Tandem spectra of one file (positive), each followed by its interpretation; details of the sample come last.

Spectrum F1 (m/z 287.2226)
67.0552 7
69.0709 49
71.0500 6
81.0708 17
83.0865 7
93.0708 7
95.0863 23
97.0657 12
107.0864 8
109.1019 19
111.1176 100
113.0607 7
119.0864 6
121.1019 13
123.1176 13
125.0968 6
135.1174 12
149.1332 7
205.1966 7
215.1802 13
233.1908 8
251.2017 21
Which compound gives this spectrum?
C16H31O4+; most likely C16H30O4 as [M+H]+. No structure assigned. Confidence 0.85. tR 959 s.
Annotated peaks: m/z 251.2017 C16H27O2+; m/z 233.1908 C16H25O+; m/z 215.1802 C16H23+; m/z 205.1966 C15H25+; m/z 149.1332 C11H17+; m/z 135.1174 C10H15+; m/z 125.0968 C8H13O+; m/z 123.1176 C9H15+; m/z 121.1019 C9H13+; m/z 119.0864 C9H11+; m/z 113.0607 C6H9O2+; m/z 111.1176 C8H15+; m/z 109.1019 C8H13+; m/z 107.0864 C8H11+; m/z 97.0657 C6H9O+; m/z 95.0863 C7H11+; m/z 93.0708 C7H9+; m/z 83.0865 C6H11+; m/z 81.0708 C6H9+; m/z 71.0500 C4H7O+; m/z 69.0709 C5H9+; m/z 67.0552 C5H7+

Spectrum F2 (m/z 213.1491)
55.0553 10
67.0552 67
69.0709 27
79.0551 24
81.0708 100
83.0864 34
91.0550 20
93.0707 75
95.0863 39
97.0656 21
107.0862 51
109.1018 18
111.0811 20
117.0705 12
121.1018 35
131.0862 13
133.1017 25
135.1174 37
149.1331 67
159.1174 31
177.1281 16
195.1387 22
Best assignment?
Composition C12H21O3+; not identified further. Confidence 1.00. tR 959 s.
Annotated peaks: m/z 195.1387 C12H19O2+; m/z 177.1281 C12H17O+; m/z 159.1174 C12H15+; m/z 149.1331 C11H17+; m/z 135.1174 C10H15+; m/z 133.1017 C10H13+; m/z 131.0862 C10H11+; m/z 121.1018 C9H13+; m/z 117.0705 C9H9+; m/z 111.0811 C7H11O+; m/z 109.1018 C8H13+; m/z 107.0862 C8H11+; m/z 97.0656 C6H9O+; m/z 95.0863 C7H11+; m/z 93.0707 C7H9+; m/z 91.0550 C7H7+; m/z 83.0864 C6H11+; m/z 81.0708 C6H9+; m/z 79.0551 C6H7+; m/z 69.0709 C5H9+; m/z 67.0552 C5H7+; m/z 55.0553 C4H7+

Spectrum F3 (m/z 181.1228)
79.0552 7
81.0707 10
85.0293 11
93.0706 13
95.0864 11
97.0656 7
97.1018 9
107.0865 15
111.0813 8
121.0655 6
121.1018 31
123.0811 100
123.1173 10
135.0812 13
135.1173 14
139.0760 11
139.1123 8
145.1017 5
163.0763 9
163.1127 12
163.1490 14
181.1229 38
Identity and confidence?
Composition C11H17O2+; not identified further. Confidence 1.00. tR 960 s.
Annotated peaks: m/z 181.1229 C11H17O2+ (precursor); m/z 163.1127 C11H15O+; m/z 145.1017 C11H13+; m/z 139.1123 C9H15O+; m/z 139.0760 C8H11O2+; m/z 135.1173 C10H15+; m/z 135.0812 C9H11O+; m/z 123.1173 C9H15+; m/z 123.0811 C8H11O+; m/z 121.1018 C9H13+; m/z 121.0655 C8H9O+; m/z 111.0813 C7H11O+; m/z 107.0865 C8H11+; m/z 97.1018 C7H13+; m/z 97.0656 C6H9O+; m/z 95.0864 C7H11+; m/z 93.0706 C7H9+; m/z 85.0293 C4H5O2+; m/z 81.0707 C6H9+; m/z 79.0552 C6H7+

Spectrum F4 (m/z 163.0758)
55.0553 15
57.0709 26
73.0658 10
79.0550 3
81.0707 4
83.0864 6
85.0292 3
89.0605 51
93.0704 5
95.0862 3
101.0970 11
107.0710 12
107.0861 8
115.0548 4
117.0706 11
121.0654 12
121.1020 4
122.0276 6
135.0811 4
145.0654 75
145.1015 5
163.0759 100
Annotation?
Composition C10H11O2+; not identified further. Confidence 1.00. tR 960 s.
Annotated peaks: m/z 163.0759 C10H11O2+ (precursor); m/z 145.0654 C10H9O+; m/z 135.0811 C9H11O+; m/z 121.0654 C8H9O+; m/z 117.0706 C9H9+; m/z 115.0548 C9H7+; m/z 107.0861 C8H11+; m/z 93.0704 C7H9+; m/z 85.0292 C4H5O2+; m/z 81.0707 C6H9+; m/z 79.0550 C6H7+; m/z 55.0553 C4H7+

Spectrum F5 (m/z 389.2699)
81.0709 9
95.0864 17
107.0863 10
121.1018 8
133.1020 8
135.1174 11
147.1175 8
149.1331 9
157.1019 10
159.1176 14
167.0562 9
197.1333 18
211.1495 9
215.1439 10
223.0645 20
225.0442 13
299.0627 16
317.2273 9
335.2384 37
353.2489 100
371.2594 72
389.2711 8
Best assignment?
Composition C24H37O4+; not identified further. Class: Steroids and steroid derivatives. Confidence 1.00. tR 960 s.
Annotated peaks: m/z 389.2711 C24H37O4+ (precursor); m/z 371.2594 C24H35O3+; m/z 353.2489 C24H33O2+; m/z 335.2384 C24H31O+; m/z 317.2273 C24H29+; m/z 215.1439 C15H19O+; m/z 211.1495 C16H19+; m/z 197.1333 C15H17+; m/z 159.1176 C12H15+; m/z 157.1019 C12H13+; m/z 149.1331 C11H17+; m/z 147.1175 C11H15+; m/z 135.1174 C10H15+; m/z 133.1020 C10H13+; m/z 121.1018 C9H13+; m/z 107.0863 C8H11+; m/z 95.0864 C7H11+; m/z 81.0709 C6H9+
Ranked candidates: 0.30 CC(CCC(=O)O)C1CCC2C3C(=O)C(O)C4CC(O)CCC4(C)C3CCC12C as [M+H-H2O]+; 0.07 9(11),(5beta)-Cholenic acid-3alpha-ol-12-one, CC(CCC(=O)O)C1CCC2C3CCC4CC(O)CCC4(C)C3=CC(=O)C12C as [M+H]+; 0.05 3beta-Hydroxy-11-oxo-5beta-chol-8-en-24-oic Acid, CC(CCC(=O)O)C1CCC2C3=C(C(=O)CC21C)C1(C)CCC(O)CC1CC3 as [M+H]+; 0.04 3,6-Diketocholanic acid, CC(CCC(=O)O)C1CCC2C3CC(=O)C4CC(=O)CCC4(C)C3CCC12C as [M+H]+; 0.54 not listed

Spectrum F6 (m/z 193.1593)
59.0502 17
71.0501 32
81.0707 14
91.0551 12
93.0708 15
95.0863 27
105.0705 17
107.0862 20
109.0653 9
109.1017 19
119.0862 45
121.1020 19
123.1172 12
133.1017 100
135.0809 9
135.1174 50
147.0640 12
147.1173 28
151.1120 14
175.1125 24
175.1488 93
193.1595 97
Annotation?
Composition C13H21O+; not identified further. Possibly formed in the source. Confidence 1.00. tR 960 s.
Annotated peaks: m/z 193.1595 C13H21O+ (precursor); m/z 175.1488 C13H19+; m/z 151.1120 C10H15O+; m/z 147.1173 C11H15+; m/z 135.1174 C10H15+; m/z 135.0809 C9H11O+; m/z 133.1017 C10H13+; m/z 123.1172 C9H15+; m/z 121.1020 C9H13+; m/z 119.0862 C9H11+; m/z 109.1017 C8H13+; m/z 109.0653 C7H9O+; m/z 107.0862 C8H11+; m/z 105.0705 C8H9+; m/z 95.0863 C7H11+; m/z 93.0708 C7H9+; m/z 91.0551 C7H7+; m/z 81.0707 C6H9+; m/z 71.0501 C4H7O+; m/z 59.0502 C3H7O+

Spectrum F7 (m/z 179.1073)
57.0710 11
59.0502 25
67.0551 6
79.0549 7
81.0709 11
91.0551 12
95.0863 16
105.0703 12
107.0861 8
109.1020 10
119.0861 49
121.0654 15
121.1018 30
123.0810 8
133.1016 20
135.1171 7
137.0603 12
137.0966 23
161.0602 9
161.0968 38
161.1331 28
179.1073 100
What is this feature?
Composition C11H15O2+; not identified further. Confidence 1.00. tR 960 s.
Annotated peaks: m/z 179.1073 C11H15O2+ (precursor); m/z 161.0968 C11H13O+; m/z 137.0966 C9H13O+; m/z 137.0603 C8H9O2+; m/z 135.1171 C10H15+; m/z 133.1016 C10H13+; m/z 123.0810 C8H11O+; m/z 121.1018 C9H13+; m/z 121.0654 C8H9O+; m/z 119.0861 C9H11+; m/z 109.1020 C8H13+; m/z 107.0861 C8H11+; m/z 105.0703 C8H9+; m/z 95.0863 C7H11+; m/z 91.0551 C7H7+; m/z 81.0709 C6H9+; m/z 79.0549 C6H7+; m/z 67.0551 C5H7+; m/z 59.0502 C3H7O+; m/z 57.0710 C4H9+

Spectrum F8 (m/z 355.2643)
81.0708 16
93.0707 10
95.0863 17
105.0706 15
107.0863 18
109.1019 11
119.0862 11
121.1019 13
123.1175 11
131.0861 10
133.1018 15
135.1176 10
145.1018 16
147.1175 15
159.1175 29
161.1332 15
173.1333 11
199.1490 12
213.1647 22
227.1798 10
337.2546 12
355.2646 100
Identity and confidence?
Composition C24H35O2+; not identified further. Class: Steroids and steroid derivatives. Possibly formed in the source. Confidence 1.00. tR 961 s.
Annotated peaks: m/z 355.2646 C24H35O2+ (precursor); m/z 337.2546 C24H33O+; m/z 227.1798 C17H23+; m/z 213.1647 C16H21+; m/z 199.1490 C15H19+; m/z 173.1333 C13H17+; m/z 161.1332 C12H17+; m/z 159.1175 C12H15+; m/z 147.1175 C11H15+; m/z 145.1018 C11H13+; m/z 135.1176 C10H15+; m/z 133.1018 C10H13+; m/z 131.0861 C10H11+; m/z 123.1175 C9H15+; m/z 121.1019 C9H13+; m/z 119.0862 C9H11+; m/z 109.1019 C8H13+; m/z 107.0863 C8H11+; m/z 105.0706 C8H9+; m/z 95.0863 C7H11+; m/z 93.0707 C7H9+; m/z 81.0708 C6H9+

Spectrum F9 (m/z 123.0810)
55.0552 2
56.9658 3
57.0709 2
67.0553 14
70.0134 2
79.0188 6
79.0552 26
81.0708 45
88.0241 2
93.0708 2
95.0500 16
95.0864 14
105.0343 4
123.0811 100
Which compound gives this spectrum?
Composition C8H11O+; not identified further. Confidence 1.00. May be an in-source fragment of F3. tR 961 s.
Annotated peaks: m/z 123.0811 C8H11O+ (precursor); m/z 95.0864 C7H11+; m/z 95.0500 C6H7O+; m/z 93.0708 C7H9+; m/z 81.0708 C6H9+; m/z 79.0552 C6H7+; m/z 79.0188 C5H3O+; m/z 67.0553 C5H7+

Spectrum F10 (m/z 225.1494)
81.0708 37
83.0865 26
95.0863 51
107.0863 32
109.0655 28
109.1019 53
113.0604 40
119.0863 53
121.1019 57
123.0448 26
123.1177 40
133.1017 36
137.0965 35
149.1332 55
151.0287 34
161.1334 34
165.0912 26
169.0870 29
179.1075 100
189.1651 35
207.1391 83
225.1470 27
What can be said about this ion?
Composition C13H21O3+; not identified further. Confidence 0.99. tR 962 s.
Annotated peaks: m/z 207.1391 C13H19O2+; m/z 179.1075 C11H15O2+; m/z 169.0870 C9H13O3+; m/z 165.0912 C10H13O2+; m/z 161.1334 C12H17+; m/z 149.1332 C11H17+; m/z 137.0965 C9H13O+; m/z 133.1017 C10H13+; m/z 123.1177 C9H15+; m/z 123.0448 C7H7O2+; m/z 121.1019 C9H13+; m/z 119.0863 C9H11+; m/z 113.0604 C6H9O2+; m/z 109.1019 C8H13+; m/z 109.0655 C7H9O+; m/z 107.0863 C8H11+; m/z 95.0863 C7H11+; m/z 83.0865 C6H11+; m/z 81.0708 C6H9+

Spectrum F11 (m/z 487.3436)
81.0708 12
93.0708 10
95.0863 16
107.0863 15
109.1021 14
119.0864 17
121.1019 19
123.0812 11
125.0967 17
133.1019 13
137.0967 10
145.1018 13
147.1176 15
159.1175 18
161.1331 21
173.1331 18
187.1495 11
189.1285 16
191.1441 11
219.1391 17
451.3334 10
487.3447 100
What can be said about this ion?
Level 3: related to the [M+H-H2O]+ ion of alisol A 24-acetate, CC(=O)OC(C(O)CC(C)C1=C2CC(O)C3C4(C)CCC(=O)C(C)(C)C4CCC3(C)C2(C)CC1)C(C)(C)O, with -C2H4 (-28.0313 Da). 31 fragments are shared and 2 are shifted. Ion formula C30H47O5+. The link is tentative. tR 962 s.
Annotated peaks: m/z 487.3447 C30H47O5+ (precursor); m/z 187.1495 C14H19+; m/z 173.1331 C13H17+; m/z 161.1331 C12H17+; m/z 159.1175 C12H15+; m/z 147.1176 C11H15+; m/z 145.1018 C11H13+; m/z 137.0967 C9H13O+; m/z 133.1019 C10H13+; m/z 125.0967 C8H13O+; m/z 123.0812 C8H11O+; m/z 121.1019 C9H13+; m/z 119.0864 C9H11+; m/z 109.1021 C8H13+; m/z 107.0863 C8H11+; m/z 95.0863 C7H11+; m/z 93.0708 C7H9+; m/z 81.0708 C6H9+

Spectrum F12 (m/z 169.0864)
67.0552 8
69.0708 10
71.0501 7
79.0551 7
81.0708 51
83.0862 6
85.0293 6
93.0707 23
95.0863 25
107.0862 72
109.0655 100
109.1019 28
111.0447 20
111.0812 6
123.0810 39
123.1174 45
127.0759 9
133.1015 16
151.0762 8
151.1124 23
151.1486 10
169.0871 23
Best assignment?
Composition C9H13O3+; not identified further. Confidence 0.99. tR 963 s.
Annotated peaks: m/z 169.0871 C9H13O3+ (precursor); m/z 151.0762 C9H11O2+; m/z 127.0759 C7H11O2+; m/z 123.0810 C8H11O+; m/z 111.0812 C7H11O+; m/z 111.0447 C6H7O2+; m/z 109.0655 C7H9O+; m/z 107.0862 C8H11+; m/z 95.0863 C7H11+; m/z 93.0707 C7H9+; m/z 85.0293 C4H5O2+; m/z 83.0862 C6H11+; m/z 81.0708 C6H9+; m/z 79.0551 C6H7+; m/z 71.0501 C4H7O+; m/z 69.0708 C5H9+; m/z 67.0552 C5H7+

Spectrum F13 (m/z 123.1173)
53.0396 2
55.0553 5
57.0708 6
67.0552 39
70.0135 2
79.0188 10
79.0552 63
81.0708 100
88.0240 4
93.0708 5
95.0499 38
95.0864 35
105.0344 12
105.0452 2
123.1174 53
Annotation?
Composition C9H15+; not identified further. Confidence 1.00. tR 963 s.
Annotated peaks: m/z 123.1174 C9H15+ (precursor); m/z 95.0864 C7H11+; m/z 93.0708 C7H9+; m/z 81.0708 C6H9+; m/z 79.0552 C6H7+; m/z 67.0552 C5H7+; m/z 57.0708 C4H9+; m/z 55.0553 C4H7+

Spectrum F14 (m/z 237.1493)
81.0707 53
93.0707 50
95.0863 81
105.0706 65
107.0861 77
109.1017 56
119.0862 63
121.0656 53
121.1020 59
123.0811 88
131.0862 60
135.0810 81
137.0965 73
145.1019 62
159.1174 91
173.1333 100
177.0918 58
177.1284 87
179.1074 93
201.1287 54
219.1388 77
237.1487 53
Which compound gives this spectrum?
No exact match. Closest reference: Walleminone, C=C1CC(O)C(O)C(C)C(=O)CC2C1CC2(C)C ([M+H-H2O]+ 235.1693), shifted by +1.9793 (+O -CH2). 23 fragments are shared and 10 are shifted. That gives C14H21O3+. The link is tentative. tR 963 s.
Annotated peaks: m/z 237.1487 C14H21O3+ (precursor); m/z 219.1388 C14H19O2+; m/z 201.1287 C14H17O+; m/z 179.1074 C11H15O2+; m/z 177.1284 C12H17O+; m/z 177.0918 C11H13O2+; m/z 173.1333 C13H17+; m/z 159.1174 C12H15+; m/z 145.1019 C11H13+; m/z 137.0965 C9H13O+; m/z 135.0810 C9H11O+; m/z 131.0862 C10H11+; m/z 123.0811 C8H11O+; m/z 121.1020 C9H13+; m/z 121.0656 C8H9O+; m/z 119.0862 C9H11+; m/z 109.1017 C8H13+; m/z 107.0861 C8H11+; m/z 105.0706 C8H9+; m/z 95.0863 C7H11+; m/z 93.0707 C7H9+; m/z 81.0707 C6H9+

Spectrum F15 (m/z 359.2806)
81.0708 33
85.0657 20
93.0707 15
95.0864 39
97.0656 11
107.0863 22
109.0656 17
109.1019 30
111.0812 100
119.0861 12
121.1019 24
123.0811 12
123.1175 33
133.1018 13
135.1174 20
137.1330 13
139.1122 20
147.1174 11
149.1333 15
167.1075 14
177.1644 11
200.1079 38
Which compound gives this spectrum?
C20H39O5+; most likely C20H38O5 as [M+H]+. No structure assigned. Confidence 0.91. tR 963 s.
Annotated peaks: m/z 177.1644 C13H21+; m/z 167.1075 C10H15O2+; m/z 149.1333 C11H17+; m/z 147.1174 C11H15+; m/z 139.1122 C9H15O+; m/z 137.1330 C10H17+; m/z 135.1174 C10H15+; m/z 133.1018 C10H13+; m/z 123.1175 C9H15+; m/z 123.0811 C8H11O+; m/z 121.1019 C9H13+; m/z 119.0861 C9H11+; m/z 111.0812 C7H11O+; m/z 109.1019 C8H13+; m/z 109.0656 C7H9O+; m/z 107.0863 C8H11+; m/z 97.0656 C6H9O+; m/z 95.0864 C7H11+; m/z 93.0707 C7H9+; m/z 85.0657 C5H9O+; m/z 81.0708 C6H9+

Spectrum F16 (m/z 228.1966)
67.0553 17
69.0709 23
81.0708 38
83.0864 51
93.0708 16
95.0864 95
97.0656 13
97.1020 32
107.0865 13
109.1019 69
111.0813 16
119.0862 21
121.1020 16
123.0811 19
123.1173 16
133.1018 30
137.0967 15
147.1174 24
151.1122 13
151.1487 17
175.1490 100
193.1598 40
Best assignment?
Composition C13H26NO2+; not identified further. Confidence 1.00. tR 963 s.
Annotated peaks: m/z 193.1598 C13H21O+; m/z 175.1490 C13H19+; m/z 151.1487 C11H19+; m/z 151.1122 C10H15O+; m/z 147.1174 C11H15+; m/z 133.1018 C10H13+; m/z 123.1173 C9H15+; m/z 123.0811 C8H11O+; m/z 121.1020 C9H13+; m/z 119.0862 C9H11+; m/z 111.0813 C7H11O+; m/z 109.1019 C8H13+; m/z 107.0865 C8H11+; m/z 97.1020 C7H13+; m/z 97.0656 C6H9O+; m/z 95.0864 C7H11+; m/z 93.0708 C7H9+; m/z 83.0864 C6H11+; m/z 81.0708 C6H9+; m/z 69.0709 C5H9+; m/z 67.0553 C5H7+

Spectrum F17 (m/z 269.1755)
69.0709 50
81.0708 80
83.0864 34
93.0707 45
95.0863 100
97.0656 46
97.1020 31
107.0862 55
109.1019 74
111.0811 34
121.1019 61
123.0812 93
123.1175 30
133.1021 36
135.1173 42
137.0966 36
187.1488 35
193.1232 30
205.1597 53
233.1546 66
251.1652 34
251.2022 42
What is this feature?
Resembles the [M+H-H2O]+ spectrum of Dihydroartemisinin (CC1CCC2C(C)C(O)OC3OC4(C)CCC1C32OO4, m/z 267.1591); the precursor differs by +H2. 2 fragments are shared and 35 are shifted. That gives C15H25O4+. Probably two more hydrogens (a reduced form); the site is not known. The link is tentative. tR 963 s.
Annotated peaks: m/z 251.1652 C15H23O3+; m/z 233.1546 C15H21O2+; m/z 205.1597 C14H21O+; m/z 193.1232 C12H17O2+; m/z 187.1488 C14H19+; m/z 137.0966 C9H13O+; m/z 135.1173 C10H15+; m/z 133.1021 C10H13+; m/z 123.1175 C9H15+; m/z 123.0812 C8H11O+; m/z 121.1019 C9H13+; m/z 111.0811 C7H11O+; m/z 109.1019 C8H13+; m/z 107.0862 C8H11+; m/z 97.1020 C7H13+; m/z 97.0656 C6H9O+; m/z 95.0863 C7H11+; m/z 93.0707 C7H9+; m/z 83.0864 C6H11+; m/z 81.0708 C6H9+; m/z 69.0709 C5H9+

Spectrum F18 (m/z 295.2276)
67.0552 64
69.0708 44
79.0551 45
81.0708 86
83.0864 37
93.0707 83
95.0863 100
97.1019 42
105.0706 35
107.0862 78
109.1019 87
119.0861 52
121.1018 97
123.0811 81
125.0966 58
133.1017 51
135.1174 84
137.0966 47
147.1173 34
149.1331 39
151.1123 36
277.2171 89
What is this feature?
Composition C18H31O3+; not identified further. Confidence 1.00. tR 964 s.
Annotated peaks: m/z 277.2171 C18H29O2+; m/z 151.1123 C10H15O+; m/z 149.1331 C11H17+; m/z 147.1173 C11H15+; m/z 137.0966 C9H13O+; m/z 135.1174 C10H15+; m/z 133.1017 C10H13+; m/z 125.0966 C8H13O+; m/z 123.0811 C8H11O+; m/z 121.1018 C9H13+; m/z 119.0861 C9H11+; m/z 109.1019 C8H13+; m/z 107.0862 C8H11+; m/z 105.0706 C8H9+; m/z 97.1019 C7H13+; m/z 95.0863 C7H11+; m/z 93.0707 C7H9+; m/z 83.0864 C6H11+; m/z 81.0708 C6H9+; m/z 79.0551 C6H7+; m/z 69.0708 C5H9+; m/z 67.0552 C5H7+

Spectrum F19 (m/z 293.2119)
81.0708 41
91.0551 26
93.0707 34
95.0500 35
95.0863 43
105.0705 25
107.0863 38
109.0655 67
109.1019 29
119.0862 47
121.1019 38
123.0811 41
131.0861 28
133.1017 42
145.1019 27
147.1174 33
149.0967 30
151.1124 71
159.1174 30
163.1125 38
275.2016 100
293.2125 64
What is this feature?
Composition C18H29O3+; not identified further. Confidence 0.99. tR 964 s.
Annotated peaks: m/z 293.2125 C18H29O3+ (precursor); m/z 275.2016 C18H27O2+; m/z 163.1125 C11H15O+; m/z 159.1174 C12H15+; m/z 151.1124 C10H15O+; m/z 149.0967 C10H13O+; m/z 147.1174 C11H15+; m/z 145.1019 C11H13+; m/z 133.1017 C10H13+; m/z 131.0861 C10H11+; m/z 123.0811 C8H11O+; m/z 121.1019 C9H13+; m/z 119.0862 C9H11+; m/z 109.1019 C8H13+; m/z 109.0655 C7H9O+; m/z 107.0863 C8H11+; m/z 105.0705 C8H9+; m/z 95.0863 C7H11+; m/z 95.0500 C6H7O+; m/z 93.0707 C7H9+; m/z 91.0551 C7H7+; m/z 81.0708 C6H9+

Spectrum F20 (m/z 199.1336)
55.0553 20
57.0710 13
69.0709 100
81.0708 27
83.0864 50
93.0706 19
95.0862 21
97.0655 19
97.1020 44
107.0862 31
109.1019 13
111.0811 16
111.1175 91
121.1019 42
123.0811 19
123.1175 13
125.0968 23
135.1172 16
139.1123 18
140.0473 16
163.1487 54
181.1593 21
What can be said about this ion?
Composition C11H19O3+; not identified further. Confidence 0.99. tR 964 s.
Annotated peaks: m/z 139.1123 C9H15O+; m/z 135.1172 C10H15+; m/z 125.0968 C8H13O+; m/z 123.1175 C9H15+; m/z 123.0811 C8H11O+; m/z 121.1019 C9H13+; m/z 111.1175 C8H15+; m/z 111.0811 C7H11O+; m/z 109.1019 C8H13+; m/z 107.0862 C8H11+; m/z 97.1020 C7H13+; m/z 97.0655 C6H9O+; m/z 95.0862 C7H11+; m/z 93.0706 C7H9+; m/z 83.0864 C6H11+; m/z 81.0708 C6H9+; m/z 69.0709 C5H9+; m/z 57.0710 C4H9+; m/z 55.0553 C4H7+

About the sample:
Organism or sample type: Mus musculus
Mass spectrometer: Q-Exactive
Study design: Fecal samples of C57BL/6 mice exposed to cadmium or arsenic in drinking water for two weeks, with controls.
Medium: drinking water
Time: 2 weeks exposure
Method: nanoLC Q-Exactive positive DDA
Strain: C57BL/6
Material: feces
Dataset: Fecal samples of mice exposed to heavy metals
